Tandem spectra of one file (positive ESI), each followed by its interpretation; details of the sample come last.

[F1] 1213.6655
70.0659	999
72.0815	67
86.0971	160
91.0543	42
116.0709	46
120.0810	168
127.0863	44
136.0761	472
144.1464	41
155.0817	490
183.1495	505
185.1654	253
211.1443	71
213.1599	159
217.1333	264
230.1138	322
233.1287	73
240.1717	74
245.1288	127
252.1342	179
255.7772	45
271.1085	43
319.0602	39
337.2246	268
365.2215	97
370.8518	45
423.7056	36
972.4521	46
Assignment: Ion C61H89N12O14+, likely [M+H]+ of C61H88N12O14; structure open. Retention time: 6.4 min.
Structure candidates for C61H88N12O14 [M+H]+, most likely first: CCC(C)C(NC(=O)C1CCCN1C(=O)CNC(=O)C1CCCN1C(=O)C(Cc1ccccc1)NC(=O)C1CCCN1C(=O)C(Cc1ccc(O)cc1)NC(=O)C(NC(=O)C(N)CC(C)C)C(C)C)C(=O)N1CCCC1C(=O)NC(CC(N)=O)C(=O)O 0.49; something else 0.51
Peak assignments: m/z 70.0659 C4H8N+; m/z 72.0815 C4H10N+; m/z 86.0971 C5H12N+; m/z 91.0543 C7H7+; m/z 116.0709 C5H10NO2+; m/z 120.0810 C8H10N+; m/z 127.0863 C6H11N2O+; m/z 136.0761 C8H10NO+; m/z 155.0817 C7H11N2O2+; m/z 183.1495 C10H19N2O+; m/z 185.1654 C10H21N2O+; m/z 211.1443 C11H19N2O2+; m/z 213.1599 C11H21N2O2+; m/z 217.1333 C13H17N2O+; m/z 230.1138 C9H16N3O4+; m/z 233.1287 C13H17N2O2+; m/z 240.1717 C12H22N3O2+; m/z 245.1288 C14H17N2O2+; m/z 252.1342 C12H18N3O3+; m/z 271.1085 C15H15N2O3+; m/z 337.2246 C17H29N4O3+

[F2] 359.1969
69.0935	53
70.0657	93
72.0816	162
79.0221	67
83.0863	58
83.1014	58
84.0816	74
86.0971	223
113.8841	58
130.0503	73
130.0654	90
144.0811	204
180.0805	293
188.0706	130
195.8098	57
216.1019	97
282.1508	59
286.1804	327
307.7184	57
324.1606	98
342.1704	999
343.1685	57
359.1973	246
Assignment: Tentative composition C20H27N2O4+. Retention time: 6.5 min.
Peak assignments: m/z 70.0657 C4H8N+; m/z 72.0816 C4H10N+; m/z 83.0863 C6H11+; m/z 84.0816 C5H10N+; m/z 86.0971 C5H12N+; m/z 130.0503 C5H8NO3+; m/z 130.0654 C9H8N+; m/z 144.0811 C10H10N+; m/z 180.0805 C13H10N+ (C7H17NO4 lost); m/z 188.0706 C11H10NO2+ (C9H17NO2 lost); m/z 216.1019 C13H14NO2+ (C7H13NO2 lost); m/z 286.1804 C18H24NO2+ (C2H3NO2 lost); m/z 324.1606 C20H22NO3+ (H2O + NH3 lost); m/z 342.1704 C20H24NO4+ (NH3 lost); m/z 359.1973 precursor

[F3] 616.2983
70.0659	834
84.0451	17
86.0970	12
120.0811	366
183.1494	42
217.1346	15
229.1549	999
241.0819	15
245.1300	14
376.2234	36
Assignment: Ion C30H42N5O9+, likely [M+H]+ of C30H41N5O9; structure open. Retention time: 6.6 min.
Structure candidates for C30H41N5O9 [M+H]+, most likely first: CCC(C)C(NC(=O)C1CCCN1C(=O)C(Cc1ccccc1)NC(=O)C(CCC(=O)O)NC(=O)C1CCC(=O)N1)C(=O)O (in silico) 0.12; CC(C)CC(NC(=O)C1CCCN1C(=O)C(Cc1ccccc1)NC(=O)C(CCC(=O)O)NC(=O)C1CCC(=O)N1)C(=O)O (in silico) 0.09; something else 0.79
Peak assignments: m/z 70.0659 C4H8N+; m/z 120.0811 C8H10N+; m/z 183.1494 C10H19N2O+; m/z 229.1549 C11H21N2O3+

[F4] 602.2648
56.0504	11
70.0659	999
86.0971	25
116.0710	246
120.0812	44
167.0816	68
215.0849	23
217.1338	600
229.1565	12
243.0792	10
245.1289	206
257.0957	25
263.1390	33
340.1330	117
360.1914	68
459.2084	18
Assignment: Ion C29H40N5O7S+, likely [M+H]+ of C29H39N5O7S; structure open. Likely class: Polypeptides. Retention time: 6.7 min.
Structure candidates for C29H39N5O7S [M+H]+, most likely first: CSCCC(NC(=O)C1CCC(=O)N1)C(=O)N1CCCC1C(=O)NC(Cc1ccccc1)C(=O)N1CCCC1C(=O)O (in silico) 0.21; something else 0.79
Peak assignments: m/z 70.0659 C4H8N+; m/z 116.0710 C5H10NO2+; m/z 120.0812 C8H10N+; m/z 167.0816 C8H11N2O2+; m/z 217.1338 C13H17N2O+; m/z 245.1289 C14H17N2O2+; m/z 340.1330 C15H22N3O4S+

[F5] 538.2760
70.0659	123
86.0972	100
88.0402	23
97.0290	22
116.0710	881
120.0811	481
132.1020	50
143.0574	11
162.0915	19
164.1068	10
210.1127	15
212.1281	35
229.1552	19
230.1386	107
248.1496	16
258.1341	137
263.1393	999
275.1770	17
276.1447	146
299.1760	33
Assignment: Ion C26H40N3O9+, likely [M+H]+ of C26H39N3O9; structure open. Likely class: Carboxylic acids and derivatives. Retention time: 6.7 min.
Structure candidates for C26H39N3O9 [M+H]+, most likely first: CC(C)CC(NCC(=O)C(O)C(O)C(O)CO)C(=O)NC(Cc1ccccc1)C(=O)N1CCCC1C(=O)O (in silico) 0.07; CCC(C)C(NCC(=O)C(O)C(O)C(O)CO)C(=O)NC(Cc1ccccc1)C(=O)N1CCCC1C(=O)O (in silico) 0.05; something else 0.88
Peak assignments: m/z 70.0659 C4H8N+; m/z 86.0972 C5H12N+; m/z 116.0710 C5H10NO2+; m/z 120.0811 C8H10N+; m/z 132.1020 C6H14NO2+; m/z 230.1386 C11H20NO4+; m/z 258.1341 C12H20NO5+; m/z 263.1393 C14H19N2O3+; m/z 276.1447 C12H22NO6+

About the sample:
Species: Bacteroides vulgatus
Instrument: Q Exactive
Sample metadata: strain: ATCC 8482; extract: methanol-water 1:1; treatment: chemical mixture added; method: C18 reverse phase, positive ESI, Q Exactive; time: 18 h
Study: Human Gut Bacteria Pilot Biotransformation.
Tags: biotransformation, hamburger
